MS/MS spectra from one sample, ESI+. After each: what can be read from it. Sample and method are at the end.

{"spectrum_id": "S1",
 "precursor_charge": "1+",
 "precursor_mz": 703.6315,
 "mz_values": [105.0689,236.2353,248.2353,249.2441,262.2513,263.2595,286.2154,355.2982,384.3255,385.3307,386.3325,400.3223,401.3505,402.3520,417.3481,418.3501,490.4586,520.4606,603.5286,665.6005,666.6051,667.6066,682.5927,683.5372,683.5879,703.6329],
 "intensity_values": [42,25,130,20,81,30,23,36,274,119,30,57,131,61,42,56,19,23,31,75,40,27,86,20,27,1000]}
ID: Likely formula C42H84N2O4 ([M+Na]+, ion C42H84N2NaO4+). Class: Fatty Acyls. Another ion of the same compound would help confirm this. Retention time: 9.7 min.
Peaks:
- 703.6329 = C42H84N2NaO4+ (precursor)
- 603.5286 = C37H72NaO4+
- 520.4606 = C31H63NNaO3+
- 401.3505 = C24H46N2NaO+
- 105.0689 = C8H9+

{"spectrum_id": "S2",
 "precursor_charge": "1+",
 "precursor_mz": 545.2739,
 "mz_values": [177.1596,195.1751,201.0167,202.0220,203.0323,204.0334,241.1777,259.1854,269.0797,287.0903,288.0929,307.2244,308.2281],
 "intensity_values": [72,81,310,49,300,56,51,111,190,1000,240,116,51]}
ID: Composition C30H41O9+; not identified further. Retention time: 7.2 min.
Peaks:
- 307.2244 = C19H31O3+
- 287.0903 = C16H15O5+
- 269.0797 = C16H13O4+
- 241.1777 = C14H25O3+
- 203.0323 = C11H7O4+
- 195.1751 = C13H23O+

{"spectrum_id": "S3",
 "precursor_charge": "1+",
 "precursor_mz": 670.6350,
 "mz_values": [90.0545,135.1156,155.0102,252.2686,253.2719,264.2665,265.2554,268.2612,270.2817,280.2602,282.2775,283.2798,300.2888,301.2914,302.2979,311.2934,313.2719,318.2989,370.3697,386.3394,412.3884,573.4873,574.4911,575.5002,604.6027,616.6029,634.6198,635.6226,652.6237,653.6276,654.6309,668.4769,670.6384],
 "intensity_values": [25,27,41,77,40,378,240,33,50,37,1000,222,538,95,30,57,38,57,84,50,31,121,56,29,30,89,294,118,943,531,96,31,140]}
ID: Likely formula C41H83NO5 ([M+H]+, ion C41H84NO5+). Retention time: 10.5 min.
Peaks:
- 652.6237 = C41H82NO4+
- 616.6029 = C41H78NO2+
- 370.3697 = C23H48NO2+
- 318.2989 = C18H40NO3+
- 311.2934 = C20H39O2+
- 300.2888 = C18H38NO2+
- 282.2775 = C18H36NO+
- 264.2665 = C18H34N+
- 252.2686 = C17H34N+

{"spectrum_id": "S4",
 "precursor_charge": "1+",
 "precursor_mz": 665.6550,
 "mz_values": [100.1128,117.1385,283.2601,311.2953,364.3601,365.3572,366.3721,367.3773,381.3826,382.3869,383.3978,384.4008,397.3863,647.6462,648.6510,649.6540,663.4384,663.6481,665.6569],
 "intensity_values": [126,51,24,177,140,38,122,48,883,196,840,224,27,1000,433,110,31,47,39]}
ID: Likely formula C42H84N2O3 ([M+H]+, ion C42H85N2O3+). Class: Fatty Acyls. Retention time: 11.3 min.
Possible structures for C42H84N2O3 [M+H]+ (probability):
- 19% CCCCCCCCCCCCCCCCCC(=O)NCCCCCCNC(=O)CCCCCCCCCCC(O)CCCCCC (in silico)
- 81% something else
Peaks:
- 665.6569 = C42H85N2O3+ (precursor)
- 647.6462 = C42H83N2O2+
- 383.3978 = C24H51N2O+
- 381.3826 = C24H49N2O+
- 366.3721 = C24H48NO+
- 311.2953 = C20H39O2+
- 117.1385 = C6H17N2+
- 100.1128 = C6H14N+

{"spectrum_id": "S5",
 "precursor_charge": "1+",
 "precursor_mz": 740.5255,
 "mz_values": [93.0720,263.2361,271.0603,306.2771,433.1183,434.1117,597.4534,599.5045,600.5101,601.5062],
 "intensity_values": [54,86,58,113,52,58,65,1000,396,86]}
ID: Likely formula C41H74NO8P ([M+H]+, ion C41H75NO8P+). Class: Glycerophospholipids. Retention time: 7.8 min.
Peaks:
- 599.5045 = C39H67O4+
- 306.2771 = C20H36NO+
- 271.0603 = C15H11O5+
- 263.2361 = C18H31O+

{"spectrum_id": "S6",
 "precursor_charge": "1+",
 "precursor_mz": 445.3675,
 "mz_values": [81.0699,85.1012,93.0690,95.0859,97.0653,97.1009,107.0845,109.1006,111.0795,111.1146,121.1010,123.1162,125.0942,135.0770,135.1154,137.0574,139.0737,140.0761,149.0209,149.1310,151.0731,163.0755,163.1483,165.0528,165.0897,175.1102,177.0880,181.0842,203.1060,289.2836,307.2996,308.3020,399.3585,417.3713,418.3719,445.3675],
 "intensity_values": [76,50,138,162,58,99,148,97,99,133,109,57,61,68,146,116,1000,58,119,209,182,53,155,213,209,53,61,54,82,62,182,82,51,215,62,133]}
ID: Composition C29H49O3+; not identified further. Retention time: 10.6 min.
Peaks:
- 445.3675 = C29H49O3+ (precursor)
- 417.3713 = C28H49O2+
- 399.3585 = C28H47O+
- 307.2996 = C21H39O+
- 289.2836 = C21H37+
- 203.1060 = C13H15O2+
- 181.0842 = C10H13O3+
- 177.0880 = C11H13O2+
- 175.1102 = C12H15O+
- 165.0897 = C10H13O2+
- 165.0528 = C9H9O3+
- 163.1483 = C12H19+
- 163.0755 = C10H11O2+
- 151.0731 = C9H11O2+
- 149.1310 = C11H17+
- 149.0209 = C8H5O3+
- 139.0737 = C8H11O2+
- 137.0574 = C8H9O2+
- 135.1154 = C10H15+
- 125.0942 = C8H13O+
- 123.1162 = C9H15+
- 121.1010 = C9H13+
- 111.1146 = C8H15+
- 111.0795 = C7H11O+
- 109.1006 = C8H13+
- 107.0845 = C8H11+
- 97.1009 = C7H13+
- 97.0653 = C6H9O+
- 95.0859 = C7H11+
- 93.0690 = C7H9+
- 85.1012 = C6H13+
- 81.0699 = C6H9+

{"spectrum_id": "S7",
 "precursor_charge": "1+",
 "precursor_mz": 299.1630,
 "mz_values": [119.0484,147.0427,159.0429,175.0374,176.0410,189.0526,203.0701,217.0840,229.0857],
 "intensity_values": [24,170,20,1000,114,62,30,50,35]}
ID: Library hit: 8-geranylumbelliferone; C19H22O3; [M+H]+; CC(C)=CCCC(C)=CCc1c(O)ccc2ccc(=O)oc12. (Lipids and lipid-like molecules / Prenol lipids). Retention time: 6.9 min.
Peaks:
- 229.0857 = C14H13O3+
- 217.0840 = C13H13O3+
- 203.0701 = C12H11O3+
- 189.0526 = C11H9O3+
- 175.0374 = C10H7O3+
- 159.0429 = C10H7O2+
- 147.0427 = C9H7O2+
- 119.0484 = C8H7O+

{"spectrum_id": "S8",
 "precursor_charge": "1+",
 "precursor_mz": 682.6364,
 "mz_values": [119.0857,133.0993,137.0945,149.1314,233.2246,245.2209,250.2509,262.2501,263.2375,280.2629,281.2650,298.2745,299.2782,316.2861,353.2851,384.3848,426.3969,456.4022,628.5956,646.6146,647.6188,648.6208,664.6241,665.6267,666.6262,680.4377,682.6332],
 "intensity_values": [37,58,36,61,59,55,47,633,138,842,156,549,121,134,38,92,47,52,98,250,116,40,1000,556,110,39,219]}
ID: Likely formula C42H83NO5 ([M+H]+, ion C42H84NO5+). Class: Sphingolipids. Retention time: 9.4 min.
Peaks:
- 682.6332 = C42H84NO5+ (precursor)
- 664.6241 = C42H82NO4+
- 646.6146 = C42H80NO3+
- 628.5956 = C42H78NO2+
- 456.4022 = C27H54NO4+
- 384.3848 = C24H50NO2+
- 316.2861 = C18H38NO3+
- 298.2745 = C18H36NO2+
- 280.2629 = C18H34NO+
- 263.2375 = C18H31O+
- 262.2501 = C18H32N+
- 250.2509 = C17H32N+
- 233.2246 = C17H29+
- 149.1314 = C11H17+
- 133.0993 = C10H13+

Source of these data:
Source given for the study: food metagenome
Instrument: maXis
Sample: method: dilution 1x; material: meyer lemon peel only; Organic, USA; washed; (Jimbos)
Dataset: GFOP - subsets - Qemistree
Tags: food, global foodomics
